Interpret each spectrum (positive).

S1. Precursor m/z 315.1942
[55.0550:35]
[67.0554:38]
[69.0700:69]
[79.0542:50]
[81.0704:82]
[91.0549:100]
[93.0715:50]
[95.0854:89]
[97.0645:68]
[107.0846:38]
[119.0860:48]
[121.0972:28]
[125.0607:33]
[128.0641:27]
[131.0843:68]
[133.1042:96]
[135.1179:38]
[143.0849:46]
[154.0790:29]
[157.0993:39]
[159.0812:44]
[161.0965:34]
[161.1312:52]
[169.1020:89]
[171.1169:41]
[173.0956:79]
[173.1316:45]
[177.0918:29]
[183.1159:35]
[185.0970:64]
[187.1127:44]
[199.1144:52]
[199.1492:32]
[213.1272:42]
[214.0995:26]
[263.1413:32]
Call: Fragments: 169.1020 C13H13+, 95.0854 C7H11+, 91.0549 C7H7+. The ion is C20H27O3+. Observed at 830 s.

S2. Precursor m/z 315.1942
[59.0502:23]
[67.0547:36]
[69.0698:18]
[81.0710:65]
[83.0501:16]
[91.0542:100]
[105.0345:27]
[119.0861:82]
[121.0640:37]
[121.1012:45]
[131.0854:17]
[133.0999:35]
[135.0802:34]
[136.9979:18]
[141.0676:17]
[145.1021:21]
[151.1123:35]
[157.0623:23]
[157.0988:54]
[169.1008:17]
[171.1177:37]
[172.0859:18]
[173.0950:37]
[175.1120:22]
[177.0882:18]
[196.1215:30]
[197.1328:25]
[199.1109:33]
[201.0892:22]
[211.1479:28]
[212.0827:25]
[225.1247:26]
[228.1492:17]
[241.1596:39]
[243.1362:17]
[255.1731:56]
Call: The ion is C20H27O3+. Observed at 832 s.

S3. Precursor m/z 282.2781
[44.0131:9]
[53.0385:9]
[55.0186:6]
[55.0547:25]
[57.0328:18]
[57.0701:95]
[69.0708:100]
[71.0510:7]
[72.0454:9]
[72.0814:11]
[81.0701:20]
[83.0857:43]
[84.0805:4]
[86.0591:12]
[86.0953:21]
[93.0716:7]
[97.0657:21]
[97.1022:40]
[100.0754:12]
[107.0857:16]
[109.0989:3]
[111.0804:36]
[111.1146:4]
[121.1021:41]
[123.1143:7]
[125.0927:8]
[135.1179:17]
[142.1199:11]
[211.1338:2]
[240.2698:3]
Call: The ion is C18H36NO+. Observed at 832 s.

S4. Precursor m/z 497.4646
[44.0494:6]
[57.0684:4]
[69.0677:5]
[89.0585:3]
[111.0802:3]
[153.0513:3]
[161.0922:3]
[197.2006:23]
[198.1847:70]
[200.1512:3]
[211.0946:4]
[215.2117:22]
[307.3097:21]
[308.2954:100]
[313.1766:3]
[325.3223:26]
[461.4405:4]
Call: Assigned ions: 325.3223 C20H41N2O+, 308.2954 C20H38NO+, 307.3097 C20H39N2+, 215.2117 C12H27N2O+, 198.1847 C12H24NO+, 197.2006 C12H25N2+. Likely formula C30H60N2O3 ([M+H]+, ion C30H61N2O3+). Likely class: Fatty Acyls. Observed at 833 s.
Structure candidates for C30H60N2O3 [M+H]+, most likely first: 0.48 N-[2-(decanoylamino)ethyl]-12-hydroxyoctadecanamide, CCCCCCCCCC(=O)NCCNC(=O)CCCCCCCCCCC(O)CCCCCC; 0.52 other

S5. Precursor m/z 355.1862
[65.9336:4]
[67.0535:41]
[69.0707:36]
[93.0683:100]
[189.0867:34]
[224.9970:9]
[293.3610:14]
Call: The ion is C20H28NaO4+. This ion alone may not settle the call. Observed at 836 s.

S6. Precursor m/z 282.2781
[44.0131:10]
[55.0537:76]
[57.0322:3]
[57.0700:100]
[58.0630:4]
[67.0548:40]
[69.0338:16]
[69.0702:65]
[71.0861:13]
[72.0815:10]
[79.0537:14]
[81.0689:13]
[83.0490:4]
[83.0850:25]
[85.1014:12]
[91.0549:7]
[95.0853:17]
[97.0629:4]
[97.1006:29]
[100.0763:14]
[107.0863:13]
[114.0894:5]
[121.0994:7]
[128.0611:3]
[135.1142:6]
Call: The ion is C18H36NO+. Observed at 836 s.

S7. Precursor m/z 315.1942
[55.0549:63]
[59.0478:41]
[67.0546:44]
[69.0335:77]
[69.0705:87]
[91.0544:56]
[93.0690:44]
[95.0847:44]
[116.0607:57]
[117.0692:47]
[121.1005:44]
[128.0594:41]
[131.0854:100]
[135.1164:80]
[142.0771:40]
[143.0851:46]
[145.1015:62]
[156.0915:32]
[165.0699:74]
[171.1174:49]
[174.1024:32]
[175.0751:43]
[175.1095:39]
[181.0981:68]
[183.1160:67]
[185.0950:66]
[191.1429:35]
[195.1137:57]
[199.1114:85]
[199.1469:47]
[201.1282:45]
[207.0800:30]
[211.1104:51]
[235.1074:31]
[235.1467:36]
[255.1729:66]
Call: Main product ions: 199.1114 C14H15O+, 135.1164 C10H15+, 131.0854 C10H11+, 69.0705 C5H9+. The ion is C20H27O3+. Observed at 836 s.

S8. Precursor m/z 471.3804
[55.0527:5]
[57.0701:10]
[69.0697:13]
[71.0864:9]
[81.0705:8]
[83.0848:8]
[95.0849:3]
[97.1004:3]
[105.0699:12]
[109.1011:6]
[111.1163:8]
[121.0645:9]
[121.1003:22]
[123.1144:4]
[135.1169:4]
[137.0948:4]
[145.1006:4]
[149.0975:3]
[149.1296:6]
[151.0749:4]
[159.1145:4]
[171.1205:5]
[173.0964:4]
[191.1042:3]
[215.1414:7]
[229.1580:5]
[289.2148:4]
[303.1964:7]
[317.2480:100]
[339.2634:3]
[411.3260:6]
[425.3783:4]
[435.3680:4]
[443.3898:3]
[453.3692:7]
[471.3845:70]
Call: Main product ions: 317.2480 C21H33O2+, 105.0699 C8H9+, 69.0697 C5H9+, 57.0701 C4H9+. Best ion formula, uncertain: C31H51O3+. Observed at 838 s.

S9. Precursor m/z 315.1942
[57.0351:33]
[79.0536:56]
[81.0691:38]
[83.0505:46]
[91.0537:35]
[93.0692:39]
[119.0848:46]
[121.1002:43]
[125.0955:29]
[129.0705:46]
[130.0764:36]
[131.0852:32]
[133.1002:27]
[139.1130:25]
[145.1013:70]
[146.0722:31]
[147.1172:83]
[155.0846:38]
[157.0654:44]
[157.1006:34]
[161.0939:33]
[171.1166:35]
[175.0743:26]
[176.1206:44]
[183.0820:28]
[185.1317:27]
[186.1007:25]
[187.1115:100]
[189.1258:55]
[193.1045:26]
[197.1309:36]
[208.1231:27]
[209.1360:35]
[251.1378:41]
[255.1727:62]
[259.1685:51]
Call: The ion is C20H27O3+. Observed at 838 s.

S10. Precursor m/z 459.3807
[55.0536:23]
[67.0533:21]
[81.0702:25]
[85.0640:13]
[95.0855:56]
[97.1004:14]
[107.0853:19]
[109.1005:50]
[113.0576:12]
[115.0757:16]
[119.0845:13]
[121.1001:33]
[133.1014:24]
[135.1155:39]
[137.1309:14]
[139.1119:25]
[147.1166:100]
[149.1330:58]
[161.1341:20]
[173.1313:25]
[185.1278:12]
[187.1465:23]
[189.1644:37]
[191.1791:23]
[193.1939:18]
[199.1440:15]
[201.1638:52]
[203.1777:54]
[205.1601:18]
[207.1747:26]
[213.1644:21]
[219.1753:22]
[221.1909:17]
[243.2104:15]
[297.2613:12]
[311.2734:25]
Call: Fragment formulas: 149.1330 C11H17+, 147.1166 C11H15+. Likely formula C30H50O3 ([M+H]+, ion C30H51O3+). Observed at 838 s.

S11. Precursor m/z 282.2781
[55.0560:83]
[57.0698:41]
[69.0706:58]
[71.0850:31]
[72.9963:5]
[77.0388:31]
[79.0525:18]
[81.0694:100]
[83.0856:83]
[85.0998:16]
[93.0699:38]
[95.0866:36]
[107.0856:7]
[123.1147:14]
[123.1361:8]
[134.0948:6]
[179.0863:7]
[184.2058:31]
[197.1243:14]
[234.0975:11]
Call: The ion is C18H36NO+. Observed at 839 s.

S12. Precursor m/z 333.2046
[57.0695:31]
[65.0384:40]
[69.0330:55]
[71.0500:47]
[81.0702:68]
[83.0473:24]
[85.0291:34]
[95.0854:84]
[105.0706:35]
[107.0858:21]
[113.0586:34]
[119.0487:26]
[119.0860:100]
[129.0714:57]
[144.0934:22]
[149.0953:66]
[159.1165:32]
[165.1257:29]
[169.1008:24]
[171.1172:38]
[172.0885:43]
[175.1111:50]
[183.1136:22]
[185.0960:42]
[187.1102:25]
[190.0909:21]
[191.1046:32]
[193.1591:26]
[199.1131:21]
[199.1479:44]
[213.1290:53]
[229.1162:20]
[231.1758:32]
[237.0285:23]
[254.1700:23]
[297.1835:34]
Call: The ion is C20H29O4+. Observed at 841 s.

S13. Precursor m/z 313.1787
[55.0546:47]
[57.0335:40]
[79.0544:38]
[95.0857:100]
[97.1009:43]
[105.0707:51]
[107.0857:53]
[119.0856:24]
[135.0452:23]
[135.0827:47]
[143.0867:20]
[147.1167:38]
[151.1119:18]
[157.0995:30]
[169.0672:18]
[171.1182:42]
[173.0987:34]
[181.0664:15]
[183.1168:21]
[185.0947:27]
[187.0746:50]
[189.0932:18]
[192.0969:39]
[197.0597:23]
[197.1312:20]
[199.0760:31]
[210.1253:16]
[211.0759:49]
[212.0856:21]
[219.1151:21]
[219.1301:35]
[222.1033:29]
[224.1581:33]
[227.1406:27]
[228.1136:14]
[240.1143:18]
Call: The ion is C20H25O3+. Observed at 841 s.

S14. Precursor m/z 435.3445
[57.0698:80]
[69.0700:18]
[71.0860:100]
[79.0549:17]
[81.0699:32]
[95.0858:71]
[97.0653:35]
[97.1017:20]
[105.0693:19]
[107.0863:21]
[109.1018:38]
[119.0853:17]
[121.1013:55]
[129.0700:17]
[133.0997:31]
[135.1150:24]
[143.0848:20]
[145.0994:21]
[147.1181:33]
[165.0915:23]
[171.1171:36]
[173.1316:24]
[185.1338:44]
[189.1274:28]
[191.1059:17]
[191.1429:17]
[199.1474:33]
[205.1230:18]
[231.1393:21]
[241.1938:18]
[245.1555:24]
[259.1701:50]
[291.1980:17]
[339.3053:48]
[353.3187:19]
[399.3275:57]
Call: Best ion formula, uncertain: C27H47O4+. Observed at 845 s.

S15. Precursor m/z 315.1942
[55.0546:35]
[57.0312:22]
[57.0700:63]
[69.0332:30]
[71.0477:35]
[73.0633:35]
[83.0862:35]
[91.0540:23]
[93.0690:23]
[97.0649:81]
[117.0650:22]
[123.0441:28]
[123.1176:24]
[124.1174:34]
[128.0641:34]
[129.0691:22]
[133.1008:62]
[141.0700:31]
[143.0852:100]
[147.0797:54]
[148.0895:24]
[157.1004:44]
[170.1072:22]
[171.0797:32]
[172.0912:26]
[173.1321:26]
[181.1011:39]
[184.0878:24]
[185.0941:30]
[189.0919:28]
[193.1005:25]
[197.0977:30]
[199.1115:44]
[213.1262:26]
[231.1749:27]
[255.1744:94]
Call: The ion is C20H27O3+. Observed at 846 s.
Structure candidates, most likely first: 0.04 (17-methoxy-15-oxoheptadec-9-en-11,13-diyn-8-yl) acetate, CCCCCCCC(C=CC#CC#CC(=O)CCOC)OC(C)=O as [M+H-H2O]+; 0.04 C=CC(O)C#CC#CC(O)C=CCCCCCCCCOC(C)=O as [M+H-H2O]+; 0.03 Gestadienol, CC(=O)C1(O)CCC2C3C=CC4=CC(=O)CCC4C3CCC21C as [M+H]+; 0.89 other

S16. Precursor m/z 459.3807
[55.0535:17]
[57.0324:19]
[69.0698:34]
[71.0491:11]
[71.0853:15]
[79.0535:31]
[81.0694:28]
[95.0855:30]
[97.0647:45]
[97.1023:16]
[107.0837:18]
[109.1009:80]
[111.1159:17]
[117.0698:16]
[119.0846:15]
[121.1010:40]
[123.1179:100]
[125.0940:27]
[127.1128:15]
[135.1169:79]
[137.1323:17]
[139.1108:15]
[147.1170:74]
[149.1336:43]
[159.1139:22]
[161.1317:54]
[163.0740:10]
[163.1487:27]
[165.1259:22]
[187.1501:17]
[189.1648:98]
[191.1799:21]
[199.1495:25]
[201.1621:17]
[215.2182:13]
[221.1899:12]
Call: Assigned ions: 189.1648 C14H21+, 123.1179 C9H15+, 109.1009 C8H13+. The ion is C30H51O3+. Likely class: Prenol lipids. Observed at 846 s.

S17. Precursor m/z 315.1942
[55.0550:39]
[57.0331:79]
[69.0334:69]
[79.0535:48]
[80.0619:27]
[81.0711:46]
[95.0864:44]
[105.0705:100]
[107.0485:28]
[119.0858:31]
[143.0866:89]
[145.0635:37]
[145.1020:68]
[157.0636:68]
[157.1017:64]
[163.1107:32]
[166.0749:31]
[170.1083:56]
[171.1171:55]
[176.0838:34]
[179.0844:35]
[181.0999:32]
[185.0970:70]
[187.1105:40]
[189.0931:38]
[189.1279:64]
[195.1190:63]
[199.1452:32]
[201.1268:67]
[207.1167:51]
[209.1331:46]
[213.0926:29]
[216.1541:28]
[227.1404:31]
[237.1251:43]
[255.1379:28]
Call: Peaks explained: 185.0970 C13H13O+, 105.0705 C8H9+, 57.0331 C3H5O+. The ion is C20H27O3+. Observed at 847 s.

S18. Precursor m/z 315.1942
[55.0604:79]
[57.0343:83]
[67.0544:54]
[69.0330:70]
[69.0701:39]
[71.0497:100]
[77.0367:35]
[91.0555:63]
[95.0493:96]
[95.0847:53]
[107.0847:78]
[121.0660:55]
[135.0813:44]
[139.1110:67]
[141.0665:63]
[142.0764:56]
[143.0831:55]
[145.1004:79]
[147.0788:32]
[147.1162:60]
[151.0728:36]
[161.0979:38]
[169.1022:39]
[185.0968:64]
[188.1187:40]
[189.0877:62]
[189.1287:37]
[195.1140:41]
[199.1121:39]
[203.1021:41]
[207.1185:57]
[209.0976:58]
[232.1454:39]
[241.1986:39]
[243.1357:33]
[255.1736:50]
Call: The ion is C20H27O3+. Observed at 848 s.

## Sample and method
Sample origin: Sandwithia guyanensis
Mass spectrometer: 6520 Quadrupole Time-of-Flight LC/MS
Preparation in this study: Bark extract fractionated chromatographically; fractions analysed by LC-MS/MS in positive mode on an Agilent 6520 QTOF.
Sample metadata: fraction: F6; material: bark
Dataset: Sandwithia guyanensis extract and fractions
Keywords: Sandwithia, Euphorbiaceae
